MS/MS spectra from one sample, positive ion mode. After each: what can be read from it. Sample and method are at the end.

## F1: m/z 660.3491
660.3491;1.00 "C36H47FN7O2S+ precursor"
173.0589;0.98
141.0493;0.97 "C3H10FN2OS+"
225.1077;0.92
73.0298;0.72
250.1573;0.47
642.3353;0.46 "C36H45FN7OS+ (loss of H2O)"
644.3366;0.45
89.0585;0.44
219.1253;0.35 "C8H16FN4O2+"
59.0487;0.35 "C3H7O+"
485.2493;0.35
124.0417;0.30 "C3H10NO2S+"
272.1147;0.29 "C13H14N5O2+"
-> Ion C36H47FN7O2S+; neutral C36H46FN7O2S, RDBE 17; structure open. tR 6.6 min.

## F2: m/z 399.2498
57.0707;1.00 "C4H9+"
83.0854;0.64 "C6H11+"
199.0725;0.45 "C6H16O5P+"
101.0954;0.39 "C6H13O+"
55.0549;0.28 "C4H7+"
80.0544;0.24
143.0086;0.21
84.0889;0.19
157.0457;0.19
299.1574;0.16
124.9995;0.15 "C2H6O4P+"
89.0580;0.15
304.2164;0.13
335.2576;0.09
-> C18H39O7P, seen as [M+H]+; assigned to Tri(butoxyethyl)phosphate, CCCCOCCOP(=O)(OCCOCCCC)OCCOCCCC. Likely class: Organic phosphoric acids and derivatives. tR 6.8 min.
Possible structures for C18H39O7P [M+H]+ (probability): Tri(butoxyethyl)phosphate, CCCCOCCOP(=O)(OCCOCCCC)OCCOCCCC (93%); other (7%)

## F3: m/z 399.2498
199.0721;1.00 "C6H16O5P+"
101.0956;0.62 "C6H13O+"
57.0700;0.52 "C4H9+"
83.0873;0.31
143.0101;0.24 "C2H8O5P+"
299.1593;0.15
132.0815;0.14
104.1023;0.11
177.1096;0.11
165.0903;0.08
283.2619;0.08
119.0861;0.07
55.0565;0.05
87.0432;0.04
-> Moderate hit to Tri(butoxyethyl)phosphate, CCCCOCCOP(=O)(OCCOCCCC)OCCOCCCC; C18H39O7P as [M+H]+. The formula is firmer than the structure. Belongs to Organic acids and derivatives / Organic phosphoric acids and derivatives. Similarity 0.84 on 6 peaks. tR 6.6 min.

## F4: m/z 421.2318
421.2316;1.00 "C18H39NaO7P+ precursor"
221.0545;0.25 "C6H15NaO5P+"
286.1896;0.17
321.1425;0.15 "C12H27NaO6P+ (loss of C6H12O)"
146.9825;0.10 "C2H5NaO4P+"
203.0444;0.07 "C6H13NaO4P+"
133.0856;0.07
297.2271;0.05
177.1125;0.04
267.0099;0.04
323.1473;0.03
322.1472;0.03
347.2614;0.03
363.1161;0.03
-> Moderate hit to Tri(butoxyethyl)phosphate, CCCCOCCOP(=O)(OCCOCCCC)OCCOCCCC; C18H39O7P as [M+Na]+. The formula is firmer than the structure. Compound class: Organic acids and derivatives > Organic phosphoric acids and derivatives. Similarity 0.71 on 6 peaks. tR 6.6 min.

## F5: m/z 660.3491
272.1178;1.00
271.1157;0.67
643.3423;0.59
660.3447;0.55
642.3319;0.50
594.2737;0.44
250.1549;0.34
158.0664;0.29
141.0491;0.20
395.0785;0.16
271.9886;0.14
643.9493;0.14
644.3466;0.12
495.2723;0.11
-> No confident match or formula. tR 6.6 min.

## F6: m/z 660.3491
660.3483;1.00 "C33H45F3N7O4+ precursor"
271.1133;0.19
642.3351;0.07 "C33H43F3N7O3+ (loss of H2O)"
396.1940;0.05
496.2713;0.04
643.3429;0.04 "C33H44F3N7O3+•"
272.1212;0.04
543.2870;0.04
566.2873;0.02
141.0450;0.02
118.1213;0.02
391.1786;0.02
484.5115;0.02
329.2149;0.01
-> Formula only (level 4): C33H44F3N7O4, [M+H]+. tR 6.5 min.

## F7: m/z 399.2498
57.0701;1.00 "C4H9+"
101.0967;0.74 "C6H13O+"
83.0847;0.61 "C6H11+"
199.0724;0.60 "C6H16O5P+"
143.0088;0.48
299.1604;0.29 "C12H28O6P+ (loss of C6H12O)"
59.0487;0.28 "C3H7O+"
55.0546;0.26 "C4H7+"
98.9851;0.24
84.0871;0.20
200.0751;0.14
102.0992;0.11
131.0665;0.06
399.2474;0.04 "C18H40O7P+ precursor"
-> [M+H]+ of Tri(butoxyethyl)phosphate (C18H39O7P); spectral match. CCCCOCCOP(=O)(OCCOCCCC)OCCOCCCC. (Organic acids and derivatives / Organic phosphoric acids and derivatives). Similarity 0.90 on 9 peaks. tR 6.7 min.

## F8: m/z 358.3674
88.0749;1.00
70.0648;0.99
57.0701;0.88 "C4H9+"
102.0909;0.46
71.0853;0.36 "C5H11+"
358.3667;0.28 "C22H48NO2+ precursor"
106.0863;0.25
71.0681;0.25
121.0641;0.14
123.1182;0.09
124.1167;0.07
200.1213;0.06
138.9129;0.05
340.7069;0.03
-> Ion formula C22H48NO2+; adduct and structure open. tR 6.8 min.

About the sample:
Organism: Tolypocladium inflatum
Acquired on: 6545 Q-TOF LC/MS
Preparation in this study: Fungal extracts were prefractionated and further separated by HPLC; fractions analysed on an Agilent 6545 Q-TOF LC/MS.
Title: Dataset Creation from GNPS Molcular Networking
Accession: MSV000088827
